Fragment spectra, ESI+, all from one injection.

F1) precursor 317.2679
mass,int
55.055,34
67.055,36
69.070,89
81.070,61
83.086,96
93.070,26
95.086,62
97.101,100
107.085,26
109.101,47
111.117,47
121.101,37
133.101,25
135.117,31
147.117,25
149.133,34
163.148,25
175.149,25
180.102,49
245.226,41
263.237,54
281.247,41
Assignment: Ion C18H37O4+, likely [M+H]+ of C18H36O4; structure open. Retention 4.5 min.
Peaks: 281.247: C18H33O2+ (loss of 2 H2O) | 263.237: C18H31O+ (loss of 3 H2O) | 245.226: C18H29+ (loss of H8O4) | 163.148: C12H19+ | 149.133: C11H17+ | 147.117: C11H15+ | 135.117: C10H15+ | 133.101: C10H13+ | 111.117: C8H15+ | 109.101: C8H13+ | 107.085: C8H11+ | 97.101: C7H13+ | 95.086: C7H11+ | 93.070: C7H9+ | 83.086: C6H11+ | 81.070: C6H9+ | 69.070: C5H9+ | 67.055: C5H7+ | 55.055: C4H7+

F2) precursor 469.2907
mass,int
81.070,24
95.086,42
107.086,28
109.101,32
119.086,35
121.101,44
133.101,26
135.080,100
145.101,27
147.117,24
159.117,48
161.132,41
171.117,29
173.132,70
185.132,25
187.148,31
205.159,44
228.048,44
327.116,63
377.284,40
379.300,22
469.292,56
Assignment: Composition C29H41O5+; not identified further. Retention 4.5 min.
Peaks: 469.292: C29H41O5+ (precursor) | 379.300: C27H39O+ (loss of C2H2O4) | 377.284: C27H37O+ (loss of C2H4O4) | 205.159: C14H21O+ | 187.148: C14H19+ | 185.132: C14H17+ | 173.132: C13H17+ | 171.117: C13H15+ | 161.132: C12H17+ | 159.117: C12H15+ | 147.117: C11H15+ | 145.101: C11H13+ | 135.080: C9H11O+ | 133.101: C10H13+ | 119.086: C9H11+ | 109.101: C8H13+ | 107.086: C8H11+ | 95.086: C7H11+ | 81.070: C6H9+

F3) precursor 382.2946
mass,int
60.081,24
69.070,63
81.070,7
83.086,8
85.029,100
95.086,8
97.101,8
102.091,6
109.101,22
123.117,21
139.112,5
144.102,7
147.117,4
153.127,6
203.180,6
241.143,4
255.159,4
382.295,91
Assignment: [M+H]+ of CAR 15:2, C22H39NO4 (rule-based lipid annotation). Retention 4.7 min.
Peaks: 382.295: C22H40NO4+ (precursor) | 255.159: C14H23O4+ | 241.143: C13H21O4+ | 203.180: C15H23+ | 153.127: C10H17O+ | 147.117: C11H15+ | 144.102: C7H14NO2+ | 139.112: C9H15O+ | 123.117: C9H15+ | 109.101: C8H13+ | 102.091: C5H12NO+ | 97.101: C7H13+ | 95.086: C7H11+ | 85.029: C4H5O2+ | 83.086: C6H11+ | 81.070: C6H9+ | 69.070: C5H9+ | 60.081: C3H10N+

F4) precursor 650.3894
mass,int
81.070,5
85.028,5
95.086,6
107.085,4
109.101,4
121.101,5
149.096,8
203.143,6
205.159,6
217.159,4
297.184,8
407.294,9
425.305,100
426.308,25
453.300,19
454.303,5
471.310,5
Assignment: Ion C35H56NO10+, likely [M+NH4]+ of C35H52O10; structure open. Retention 4.7 min.
Peaks: 471.310: C29H43O5+ | 453.300: C29H41O4+ | 425.305: C28H41O3+ | 407.294: C28H39O2+ | 297.184: C20H25O2+ | 217.159: C15H21O+ | 205.159: C14H21O+ | 203.143: C14H19O+ | 149.096: C10H13O+ | 109.101: C8H13+ | 107.085: C8H11+ | 95.086: C7H11+ | 85.028: C4H5O2+ | 81.070: C6H9+

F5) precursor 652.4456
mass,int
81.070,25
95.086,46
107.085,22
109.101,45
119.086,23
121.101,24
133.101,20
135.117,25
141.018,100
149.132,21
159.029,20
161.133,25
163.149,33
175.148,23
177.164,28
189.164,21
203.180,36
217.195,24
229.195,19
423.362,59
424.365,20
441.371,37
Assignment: Ion C36H62NO9+, likely [M+NH4]+ of C36H58O9; structure open. Retention 4.8 min.
Peaks: 441.371: C30H49O2+ | 423.362: C30H47O+ | 229.195: C17H25+ | 217.195: C16H25+ | 203.180: C15H23+ | 189.164: C14H21+ | 177.164: C13H21+ | 175.148: C13H19+ | 163.149: C12H19+ | 161.133: C12H17+ | 159.029: C6H7O5+ | 149.132: C11H17+ | 141.018: C6H5O4+ | 135.117: C10H15+ | 133.101: C10H13+ | 119.086: C9H11+ | 109.101: C8H13+ | 107.085: C8H11+ | 95.086: C7H11+ | 81.070: C6H9+

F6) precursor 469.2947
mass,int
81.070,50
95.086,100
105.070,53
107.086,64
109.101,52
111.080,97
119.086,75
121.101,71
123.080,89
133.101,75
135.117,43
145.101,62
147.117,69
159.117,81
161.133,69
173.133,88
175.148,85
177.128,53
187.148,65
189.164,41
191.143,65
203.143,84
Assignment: Composition C29H41O5+; not identified further. Retention 5.0 min.
Peaks: 203.143: C14H19O+ | 191.143: C13H19O+ | 189.164: C14H21+ | 187.148: C14H19+ | 177.128: C12H17O+ | 175.148: C13H19+ | 173.133: C13H17+ | 161.133: C12H17+ | 159.117: C12H15+ | 147.117: C11H15+ | 145.101: C11H13+ | 135.117: C10H15+ | 133.101: C10H13+ | 123.080: C8H11O+ | 119.086: C9H11+ | 111.080: C7H11O+ | 109.101: C8H13+ | 107.086: C8H11+ | 105.070: C8H9+ | 95.086: C7H11+ | 81.070: C6H9+

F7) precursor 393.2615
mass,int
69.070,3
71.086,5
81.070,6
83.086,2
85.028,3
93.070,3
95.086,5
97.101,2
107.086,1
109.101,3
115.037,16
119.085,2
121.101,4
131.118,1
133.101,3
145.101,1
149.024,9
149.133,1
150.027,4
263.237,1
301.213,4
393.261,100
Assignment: Ion C21H38NaO5+, likely [M+Na]+ of C21H38O5; structure open. Retention 5.0 min.
Peaks: 393.261: C21H38NaO5+ (precursor) | 301.213: C18H30NaO2+ (loss of C3H8O3) | 263.237: C18H31O+ | 149.133: C11H17+ | 145.101: C11H13+ | 133.101: C10H13+ | 119.085: C9H11+ | 115.037: C3H8NaO3+ | 109.101: C8H13+ | 107.086: C8H11+ | 97.101: C7H13+ | 95.086: C7H11+ | 93.070: C7H9+ | 85.028: C4H5O2+ | 83.086: C6H11+ | 81.070: C6H9+ | 71.086: C5H11+ | 69.070: C5H9+

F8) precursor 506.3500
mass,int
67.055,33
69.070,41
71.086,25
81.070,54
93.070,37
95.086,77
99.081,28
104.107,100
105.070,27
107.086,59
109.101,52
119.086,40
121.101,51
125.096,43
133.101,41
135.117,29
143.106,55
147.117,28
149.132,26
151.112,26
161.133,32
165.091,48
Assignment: Composition C29H48NO6+; not identified further. Retention 5.1 min.
Peaks: 165.091: C10H13O2+ | 161.133: C12H17+ | 151.112: C10H15O+ | 149.132: C11H17+ | 147.117: C11H15+ | 143.106: C8H15O2+ | 135.117: C10H15+ | 133.101: C10H13+ | 125.096: C8H13O+ | 119.086: C9H11+ | 109.101: C8H13+ | 107.086: C8H11+ | 105.070: C8H9+ | 99.081: C6H11O+ | 95.086: C7H11+ | 93.070: C7H9+ | 81.070: C6H9+ | 71.086: C5H11+ | 69.070: C5H9+ | 67.055: C5H7+

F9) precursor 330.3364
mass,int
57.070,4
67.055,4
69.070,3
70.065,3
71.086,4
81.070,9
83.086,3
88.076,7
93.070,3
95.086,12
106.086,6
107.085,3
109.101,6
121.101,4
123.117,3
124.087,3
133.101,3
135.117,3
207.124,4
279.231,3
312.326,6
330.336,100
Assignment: Ion formula probably C20H44NO2+. Retention 5.2 min.
Peaks: 330.336: C20H44NO2+ (precursor) | 312.326: C20H42NO+ (loss of H2O) | 135.117: C10H15+ | 123.117: C9H15+ | 109.101: C8H13+ | 107.085: C8H11+ | 106.086: C4H12NO2+ | 95.086: C7H11+ | 93.070: C7H9+ | 88.076: C4H10NO+ | 83.086: C6H11+ | 81.070: C6H9+ | 71.086: C5H11+ | 70.065: C4H8N+ | 69.070: C5H9+ | 67.055: C5H7+ | 57.070: C4H9+
Structure candidates for C20H40O2 [M+NH4]+, most likely first: 0.30 eicosanoate, CCCCCCCCCCCCCCCCCCCC(=O)O | 0.70 something else

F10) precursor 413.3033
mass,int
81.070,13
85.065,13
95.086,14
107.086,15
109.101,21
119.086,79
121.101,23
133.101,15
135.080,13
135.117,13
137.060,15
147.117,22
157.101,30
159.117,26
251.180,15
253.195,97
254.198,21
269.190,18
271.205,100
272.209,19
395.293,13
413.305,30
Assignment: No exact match. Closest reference: diosgenin, CC1CCC2(OC1)OC1CC3C4CC=C5CC(O)CCC5(C)C4CCC3(C)C1C2C ([M+H]+ 415.3207), shifted by -2.0157 (-H2). (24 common, 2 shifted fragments) Likely C27H40O3, observed as [M+H]+. The link is tentative. Retention 5.3 min.
Peaks: 413.305: C27H41O3+ (precursor) | 271.205: C19H27O+ | 269.190: C19H25O+ | 253.195: C19H25+ | 251.180: C19H23+ | 159.117: C12H15+ | 157.101: C12H13+ | 147.117: C11H15+ | 135.117: C10H15+ | 133.101: C10H13+ | 119.086: C9H11+ | 109.101: C8H13+ | 107.086: C8H11+ | 95.086: C7H11+ | 81.070: C6H9+

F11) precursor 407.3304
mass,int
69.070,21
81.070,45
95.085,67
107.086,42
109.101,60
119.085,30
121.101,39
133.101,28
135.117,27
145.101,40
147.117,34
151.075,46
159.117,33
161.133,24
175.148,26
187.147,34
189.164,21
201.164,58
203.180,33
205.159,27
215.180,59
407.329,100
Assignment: Composition C29H43O+; not identified further. Retention 5.4 min.
Peaks: 407.329: C29H43O+ (precursor) | 215.180: C16H23+ | 205.159: C14H21O+ | 203.180: C15H23+ | 201.164: C15H21+ | 189.164: C14H21+ | 187.147: C14H19+ | 175.148: C13H19+ | 161.133: C12H17+ | 159.117: C12H15+ | 147.117: C11H15+ | 145.101: C11H13+ | 135.117: C10H15+ | 133.101: C10H13+ | 119.085: C9H11+ | 109.101: C8H13+ | 107.086: C8H11+ | 95.085: C7H11+ | 81.070: C6H9+ | 69.070: C5H9+

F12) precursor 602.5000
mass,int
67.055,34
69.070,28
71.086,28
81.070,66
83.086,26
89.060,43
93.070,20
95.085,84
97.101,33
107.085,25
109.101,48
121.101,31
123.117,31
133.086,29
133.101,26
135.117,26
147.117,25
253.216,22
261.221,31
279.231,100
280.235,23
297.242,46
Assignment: Ion C34H68NO7+, likely [M+NH4]+ of C34H64O7; structure open. Retention 5.4 min.
Peaks: 297.242: C18H33O3+ | 279.231: C18H31O2+ | 261.221: C18H29O+ | 253.216: C16H29O2+ | 147.117: C11H15+ | 135.117: C10H15+ | 133.101: C10H13+ | 123.117: C9H15+ | 109.101: C8H13+ | 107.085: C8H11+ | 97.101: C7H13+ | 95.085: C7H11+ | 93.070: C7H9+ | 83.086: C6H11+ | 81.070: C6H9+ | 71.086: C5H11+ | 69.070: C5H9+ | 67.055: C5H7+

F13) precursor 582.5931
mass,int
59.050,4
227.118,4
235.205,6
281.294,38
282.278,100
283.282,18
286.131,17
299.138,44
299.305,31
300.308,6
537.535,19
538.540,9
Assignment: Composition C36H76N3O2+; not identified further. This ion alone may not settle the call. Retention 5.9 min.
Peaks: 537.535: C34H69N2O2+ (loss of C2H7N) | 299.305: C18H39N2O+ | 282.278: C18H36NO+ | 281.294: C18H37N2+ | 235.205: C16H27O+ | 59.050: C3H7O+

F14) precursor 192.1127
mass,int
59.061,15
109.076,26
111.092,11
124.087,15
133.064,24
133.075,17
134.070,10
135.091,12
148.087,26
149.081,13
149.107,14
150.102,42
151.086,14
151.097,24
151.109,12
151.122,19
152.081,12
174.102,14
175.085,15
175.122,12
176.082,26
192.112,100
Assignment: Composition C10H14N3O+; not identified further. Retention 7.7 min.
Peaks: 192.112: C10H14N3O+ (precursor) | 176.082: C9H10N3O+ (loss of CH4) | 174.102: C10H12N3+ (loss of H2O) | 152.081: C7H10N3O+ (loss of C3H4) | 151.086: C8H11N2O+ (loss of C2H3N) | 150.102: C8H12N3+ (loss of C2H2O) | 149.107: C9H13N2+ (loss of HNCO) | 148.087: C8H10N3+ (loss of C2H4O) | 135.091: C8H11N2+ (loss of C2H3NO) | 133.075: C8H9N2+ (loss of C2H5NO) | 133.064: C9H9O+ (loss of CH5N3) | 124.087: C6H10N3+ (loss of C4H4O) | 111.092: C6H11N2+ (loss of C4H3NO) | 109.076: C6H9N2+ (loss of C4H5NO) | 59.061: C2H7N2+

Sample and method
Sample origin: Mus musculus
MS platform: Q Exactive
Preparation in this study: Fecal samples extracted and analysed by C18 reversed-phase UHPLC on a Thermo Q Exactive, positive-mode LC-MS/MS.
Treatment: control (no sleep disruption)
Latitude and longitude as deposited: 42.06 N, 87.67 W
Material: feces
Medium: regular chow diet
Time: day 4 of sleep disruption
Strain: C57BL/6N
Method: C18 RP UHPLC, Q Exactive, positive mode
Study: ONR MouseStudy
